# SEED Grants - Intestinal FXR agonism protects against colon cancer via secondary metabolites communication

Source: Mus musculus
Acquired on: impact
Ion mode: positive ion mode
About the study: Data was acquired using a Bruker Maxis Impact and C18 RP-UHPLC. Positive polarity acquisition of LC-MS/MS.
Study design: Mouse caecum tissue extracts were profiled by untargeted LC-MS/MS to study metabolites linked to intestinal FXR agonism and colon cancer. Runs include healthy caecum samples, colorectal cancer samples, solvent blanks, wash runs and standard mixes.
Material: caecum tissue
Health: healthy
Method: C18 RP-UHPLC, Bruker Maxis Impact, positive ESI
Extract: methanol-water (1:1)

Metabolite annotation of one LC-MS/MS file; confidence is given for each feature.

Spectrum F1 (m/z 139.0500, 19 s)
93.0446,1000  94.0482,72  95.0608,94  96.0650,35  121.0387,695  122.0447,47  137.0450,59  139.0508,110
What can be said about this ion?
The precursor loses H2O (water) to 121.0387, CH2O2 (formic acid (or H2O + CO)) to 93.0446. Putatively Urocanic acid (C6H6N2O2, [M+H]+): O=C(O)C=Cc1c[nH]cn1

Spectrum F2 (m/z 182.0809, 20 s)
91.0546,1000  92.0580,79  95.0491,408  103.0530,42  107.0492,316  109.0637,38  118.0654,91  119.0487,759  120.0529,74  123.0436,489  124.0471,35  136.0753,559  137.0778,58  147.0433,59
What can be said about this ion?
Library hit: Tyrosine; C9H11NO3; [M+H]+; NC(Cc1ccc(O)cc1)C(=O)O.

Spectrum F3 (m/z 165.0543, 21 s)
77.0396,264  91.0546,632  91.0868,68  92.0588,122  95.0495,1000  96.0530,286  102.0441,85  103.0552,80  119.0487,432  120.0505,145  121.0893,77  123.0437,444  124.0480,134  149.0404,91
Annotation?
Composition C9H9O3+; not identified further.

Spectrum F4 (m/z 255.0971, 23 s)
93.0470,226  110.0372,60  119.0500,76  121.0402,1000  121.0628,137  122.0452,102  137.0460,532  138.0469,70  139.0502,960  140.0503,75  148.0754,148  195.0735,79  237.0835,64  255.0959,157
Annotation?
Fragment formulas: 148.0754 C9H10NO+, 139.0502 C6H7N2O2+, 121.0628 C8H9O+, 121.0402 C6H5N2O+. Composition C11H15N2O5+; not identified further.

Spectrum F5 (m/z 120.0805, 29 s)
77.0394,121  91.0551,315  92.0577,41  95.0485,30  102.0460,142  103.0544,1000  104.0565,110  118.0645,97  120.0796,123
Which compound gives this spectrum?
Peaks explained: 103.0544 C8H7+, 91.0551 C7H7+, 77.0394 C6H5+. Composition C8H10N+; not identified further. May be an in-source fragment.

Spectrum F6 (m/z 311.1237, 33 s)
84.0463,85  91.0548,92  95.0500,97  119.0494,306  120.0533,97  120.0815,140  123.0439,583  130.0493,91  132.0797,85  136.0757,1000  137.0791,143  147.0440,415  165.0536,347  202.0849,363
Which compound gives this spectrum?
Marker ions: 136.0757 tyrosine immonium. C14H18N2O6, [M+H]+: Glutamyltyrosine or an isomer (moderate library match). c1cc(O)ccc1CC(NC(=O)CCC(N)C(=O)O)C(=O)O

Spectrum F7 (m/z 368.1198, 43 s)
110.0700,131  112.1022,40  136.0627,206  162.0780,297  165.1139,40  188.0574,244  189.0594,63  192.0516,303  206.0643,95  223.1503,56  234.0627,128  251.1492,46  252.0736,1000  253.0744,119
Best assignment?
C14H18N5O7+; most likely C14H17N5O7 as [M+H]+. No structure assigned. Class: Purine nucleosides.
Ranked candidates for C14H17N5O7 [M+H]+: O=C(O)CC(Nc1ncnc2c1ncn2C1CC(O)C(CO)O1)C(=O)O (in silico) 0.21 | something else 0.79

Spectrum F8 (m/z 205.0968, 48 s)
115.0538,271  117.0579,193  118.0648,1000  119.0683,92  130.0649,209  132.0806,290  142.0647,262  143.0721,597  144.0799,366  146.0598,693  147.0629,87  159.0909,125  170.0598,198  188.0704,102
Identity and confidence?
Fragment formulas: 146.0598 C9H8NO+, 118.0648 C8H8N+. [M+H]+, C11H12N2O2, NC(Cc1c[nH]c2ccccc12)C(=O)O, Tryptophan [level 2] Stereochemistry is not determined.

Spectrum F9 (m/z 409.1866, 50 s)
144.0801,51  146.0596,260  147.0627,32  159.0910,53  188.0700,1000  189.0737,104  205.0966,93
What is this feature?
Main product ions: 188.0700 C11H10NO2+, 146.0596 C9H8NO+. Composition C22H25N4O4+; not identified further.
Ranked candidates for C11H12N2O2 [2M+H]+: Tryptophan, NC(Cc1c[nH]c2ccccc12)C(=O)O 0.30 | something else 0.70

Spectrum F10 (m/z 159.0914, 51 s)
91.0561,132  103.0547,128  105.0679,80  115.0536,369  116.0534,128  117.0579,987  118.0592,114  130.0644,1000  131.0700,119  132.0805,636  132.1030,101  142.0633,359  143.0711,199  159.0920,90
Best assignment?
Assigned ions: 142.0633 C10H8N+, 132.0805 C9H10N+, 130.0644 C9H8N+, 115.0536 C9H7+, 105.0679 C8H9+, 103.0547 C8H7+. C10H11N2+; most likely C10H10N2 as [M+H]+. No structure assigned. Class: Indoles and derivatives.
Ranked candidates for C10H10N2 [M+H]+: 1,2,3,4-tetrahydropyrrolo[2,3-b]indole, c1ccc2c3c([nH]c2c1)NCC3 0.39 | 3-(aziridin-2-yl)-1H-indole, c1ccc2c(C3CN3)c[nH]c2c1 0.10 | 2-(1H-indol-3-yl)ethanimine, N=CCc1c[nH]c2ccccc12 0.06 | something else 0.45

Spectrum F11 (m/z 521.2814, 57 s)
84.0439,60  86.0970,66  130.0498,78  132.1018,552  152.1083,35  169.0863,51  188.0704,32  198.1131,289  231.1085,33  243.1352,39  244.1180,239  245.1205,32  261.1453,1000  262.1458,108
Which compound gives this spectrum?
Composition C22H41N4O10+; not identified further.

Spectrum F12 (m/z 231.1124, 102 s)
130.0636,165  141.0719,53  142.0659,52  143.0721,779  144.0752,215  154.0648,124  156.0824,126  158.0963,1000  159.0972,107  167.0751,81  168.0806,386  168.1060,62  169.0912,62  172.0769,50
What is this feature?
[M+H]+ of C13H14N2O2. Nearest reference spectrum Tetrahydroharman-3-carboxylic acid, CC1NC(C(=O)O)Cc2c1[nH]c1ccccc21; the fit is partial, so an isomer is as likely.

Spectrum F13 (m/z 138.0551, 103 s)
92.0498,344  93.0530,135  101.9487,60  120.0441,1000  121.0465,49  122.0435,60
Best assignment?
Composition C7H8NO2+; not identified further.

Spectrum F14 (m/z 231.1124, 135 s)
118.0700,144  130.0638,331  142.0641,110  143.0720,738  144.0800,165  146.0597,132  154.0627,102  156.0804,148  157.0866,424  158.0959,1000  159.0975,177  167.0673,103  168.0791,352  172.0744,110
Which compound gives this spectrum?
Level 3: C13H14N2O2 | [M+H]+ | Tetrahydroharman-3-carboxylic acid or isomer | CC1NC(C(=O)O)Cc2c1[nH]c1ccccc21

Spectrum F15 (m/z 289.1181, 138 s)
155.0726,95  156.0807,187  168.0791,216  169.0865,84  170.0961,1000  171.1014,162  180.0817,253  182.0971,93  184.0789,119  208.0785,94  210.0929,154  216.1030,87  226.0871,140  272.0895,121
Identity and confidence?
Peaks explained: 180.0817 C13H10N+, 170.0961 C12H12N+, 168.0791 C12H10N+. C15H17N2O4+; most likely C15H16N2O4 as [M+H]+. No structure assigned.
Ranked candidates for C15H16N2O4 [M+H]+: O=C(O)CCC1NC(C(=O)O)Cc2c1[nH]c1ccccc21 0.49 | O=C(O)CCC1(C(=O)O)NCCc2c1[nH]c1ccccc21 0.09 | something else 0.42

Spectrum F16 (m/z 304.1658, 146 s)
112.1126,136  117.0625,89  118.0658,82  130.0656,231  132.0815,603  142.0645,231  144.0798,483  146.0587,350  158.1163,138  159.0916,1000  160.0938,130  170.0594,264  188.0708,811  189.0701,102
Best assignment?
C16H22N3O3+; most likely C16H21N3O3 as [M+H]+. No structure assigned. Class: Carboxylic acids and derivatives.
Ranked candidates for C16H21N3O3 [M+H]+: tryptophylvaline, CC(C)C(NC(=O)C(N)Cc1c[nH]c2ccccc12)C(=O)O 0.61 | something else 0.39

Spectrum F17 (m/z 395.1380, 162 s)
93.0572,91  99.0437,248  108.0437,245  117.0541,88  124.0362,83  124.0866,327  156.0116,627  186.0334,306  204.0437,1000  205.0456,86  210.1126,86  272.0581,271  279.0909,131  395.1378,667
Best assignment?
Main product ions: 279.0909 C12H15N4O2S+, 272.0581 C11H14NO5S+, 156.0116 C6H6NO2S+, 124.0866 C6H10N3+, 108.0437 C6H6NO+, 99.0437 C5H7O2+. C17H23N4O5S+; most likely C17H22N4O5S as [M+H]+. No structure assigned. Class: Benzene and substituted derivatives.
Ranked candidates for C17H22N4O5S [M+H]+: Cc1cc(C)nc(NS(=O)(=O)c2ccc(NC3CC(O)C(CO)O3)cc2)n1 (in silico) 0.17 | something else 0.83

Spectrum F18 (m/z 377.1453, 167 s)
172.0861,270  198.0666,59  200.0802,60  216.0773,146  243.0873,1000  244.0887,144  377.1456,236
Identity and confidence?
Fragment formulas: 216.0773 C11H10N3O2+, 200.0802 C11H10N3O+, 172.0861 C10H10N3+. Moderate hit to Riboflavin, Cc1cc2nc3c(O)nc(=O)nc-3n(CC(O)C(O)C(O)CO)c2cc1C; C17H20N4O6 as [M+H]+. The formula is firmer than the structure.

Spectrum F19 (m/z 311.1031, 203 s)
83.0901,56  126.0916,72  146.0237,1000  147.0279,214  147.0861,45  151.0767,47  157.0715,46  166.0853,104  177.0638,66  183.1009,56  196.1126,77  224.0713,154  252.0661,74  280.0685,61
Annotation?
Fragments: 224.0713 C14H10NO2+, 196.1126 C14H14N+. C17H15N2O4+; most likely C17H14N2O4 as [M+H]+. No structure assigned.
Ranked candidates for C17H14N2O4 [M+H]+: Cyclopenol, CN1C(=O)c2ccccc2N=C(O)C12OC2c1cccc(O)c1 0.46 | something else 0.54

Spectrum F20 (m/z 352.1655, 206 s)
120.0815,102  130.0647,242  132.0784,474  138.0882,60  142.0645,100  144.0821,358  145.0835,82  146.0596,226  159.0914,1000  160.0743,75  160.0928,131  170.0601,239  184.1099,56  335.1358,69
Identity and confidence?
Main product ions: 159.0914 C10H11N2+, 144.0821 C10H10N+, 130.0647 C9H8N+. Level 3: C20H21N3O3 | [M+H]+ | Trp-Phe or isomer | NC(Cc1c[nH]c2ccccc12)C(=O)NC(Cc1ccccc1)C(=O)O

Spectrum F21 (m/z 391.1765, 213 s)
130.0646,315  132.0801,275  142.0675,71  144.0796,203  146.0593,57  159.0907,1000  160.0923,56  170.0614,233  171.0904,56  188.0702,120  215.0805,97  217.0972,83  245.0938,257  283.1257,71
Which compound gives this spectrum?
Characteristic ions: 159.0907 tryptophan immonium, 130.0646 indolylmethyl (quinolinium). C22H22N4O3, seen as [M+H]+. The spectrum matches H-trp-trp-oh, NC(Cc1c[nH]c2ccccc12)C(=O)NC(Cc1c[nH]c2ccccc12)C(=O)O (MSI level 2).

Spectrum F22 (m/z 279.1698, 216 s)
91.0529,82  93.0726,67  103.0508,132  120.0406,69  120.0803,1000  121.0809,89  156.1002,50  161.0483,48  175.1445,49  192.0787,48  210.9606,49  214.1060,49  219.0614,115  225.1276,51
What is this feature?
Main product ions: 120.0803 C8H10N+, 103.0508 C3H7N2O2+, 91.0529 C7H7+. C15H23N2O3+; most likely C15H22N2O3 as [M+H]+. No structure assigned. Class: Carboxylic acids and derivatives.

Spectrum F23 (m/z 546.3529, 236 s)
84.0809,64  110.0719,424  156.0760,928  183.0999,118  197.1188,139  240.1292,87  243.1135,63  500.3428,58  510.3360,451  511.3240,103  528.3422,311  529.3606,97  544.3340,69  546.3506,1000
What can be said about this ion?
C30H48N3O6+; most likely C30H47N3O6 as [M+H]+. No structure assigned. Class: Steroids and steroid derivatives.
Ranked candidates for C30H47N3O6 [M+H]+: CC(CCC(=O)O)C1CCC2C3C(O)CC4CC(NC(Cc5cnc[nH]5)C(=O)O)CCC4(C)C3CC(O)C12C 0.27 | His-bMCA, CC(CCC(=O)NC(Cc1cnc[nH]1)C(=O)O)C1CCC2C3C(O)C(O)C4CC(O)CCC4(C)C3CCC12C (in silico) 0.06 | something else 0.67

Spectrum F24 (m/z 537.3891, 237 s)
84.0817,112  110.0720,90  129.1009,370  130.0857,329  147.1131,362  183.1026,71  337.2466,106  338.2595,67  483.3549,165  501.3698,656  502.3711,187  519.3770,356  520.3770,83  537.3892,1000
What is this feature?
C30H53N2O6+; most likely C30H52N2O6 as [M+H]+. No structure assigned.

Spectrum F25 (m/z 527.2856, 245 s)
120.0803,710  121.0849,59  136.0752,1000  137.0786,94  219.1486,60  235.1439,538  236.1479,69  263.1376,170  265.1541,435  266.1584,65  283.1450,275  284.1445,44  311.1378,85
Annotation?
C28H39N4O6+; most likely C28H38N4O6 as [M+H]+. No structure assigned. Class: Polypeptides.
Ranked candidates for C28H38N4O6 [M+H]+: CC(C)C(N)C(=O)NC(Cc1ccc(O)cc1)C(=O)NC(Cc1ccccc1)C(=O)NC(C(=O)O)C(C)C (in silico) 0.19 | something else 0.81

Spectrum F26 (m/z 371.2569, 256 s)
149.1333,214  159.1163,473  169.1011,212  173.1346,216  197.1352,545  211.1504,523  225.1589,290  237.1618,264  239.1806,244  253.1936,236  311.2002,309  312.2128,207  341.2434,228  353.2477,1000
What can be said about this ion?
Fragment formulas: 353.2477 C24H33O2+, 311.2002 C21H27O2+, 159.1163 C12H15+. Composition C24H35O3+; not identified further.

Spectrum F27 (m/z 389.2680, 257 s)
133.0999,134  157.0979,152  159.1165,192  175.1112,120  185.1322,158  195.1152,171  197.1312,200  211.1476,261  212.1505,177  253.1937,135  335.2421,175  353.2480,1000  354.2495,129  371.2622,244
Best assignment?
Assigned ions: 353.2480 C24H33O2+, 211.1476 C16H19+. Composition C24H37O4+; not identified further. Class: Steroids and steroid derivatives.

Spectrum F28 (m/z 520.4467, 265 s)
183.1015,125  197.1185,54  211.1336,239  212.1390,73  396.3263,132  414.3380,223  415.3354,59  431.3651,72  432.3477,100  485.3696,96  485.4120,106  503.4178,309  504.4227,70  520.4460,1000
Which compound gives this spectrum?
C31H58N3O3+; most likely C31H57N3O3 as [M+H]+. No structure assigned.
Ranked candidates for C31H57N3O3 [M+H]+: CC(CCC(=O)NCCCNCCCCN)C1CCC2C3CC(O)C4CC(O)CCC4(C)C3CCC12C (in silico) 0.07 | CC(CCC(=O)NCCCCNCCCN)C1CCC2C3CCC4CC(O)CCC4(C)C3CC(O)C12C (in silico) 0.05 | something else 0.88

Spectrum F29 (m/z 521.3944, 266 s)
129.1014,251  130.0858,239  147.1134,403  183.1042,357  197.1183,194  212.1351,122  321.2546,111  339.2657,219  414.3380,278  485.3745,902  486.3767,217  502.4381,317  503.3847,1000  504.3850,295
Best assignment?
C30H53N2O5+; most likely C30H52N2O5 as [M+H]+. No structure assigned. Class: Steroids and steroid derivatives.
Ranked candidates for C30H52N2O5 [M+H]+: CC(CCC(=O)NC(CCCCN)C(=O)O)C1CCC2C3C(O)CC4CCCCC4(C)C3CC(O)C12C (in silico) 0.14 | Lys-DCA, CC(CCC(=O)NC(CCCCN)C(=O)O)C1CCC2C3CCC4CC(O)CCC4(C)C3CC(O)C12C 0.07 | CC(CCC(=O)NCCCCC(N)C(=O)O)C1CCC2C3C(O)CC4CC(O)CCC4(C)C3CCC12C (in silico) 0.05 | something else 0.74

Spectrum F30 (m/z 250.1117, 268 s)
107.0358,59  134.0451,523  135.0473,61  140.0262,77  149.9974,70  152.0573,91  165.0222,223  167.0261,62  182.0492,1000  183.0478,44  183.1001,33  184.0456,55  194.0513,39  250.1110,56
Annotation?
Fragments: 182.0492 C6H8N5S+, 134.0451 C5H4N5+. C11H16N5S+; most likely C11H15N5S as [M+H]+. No structure assigned.
Ranked candidates for C11H15N5S [M+H]+: N-(3-methylbut-2-enyl)-2-methylsulfanyl-7H-purin-6-amine, CSc1nc(NCC=C(C)C)c2[nH]cnc2n1 0.34 | something else 0.66
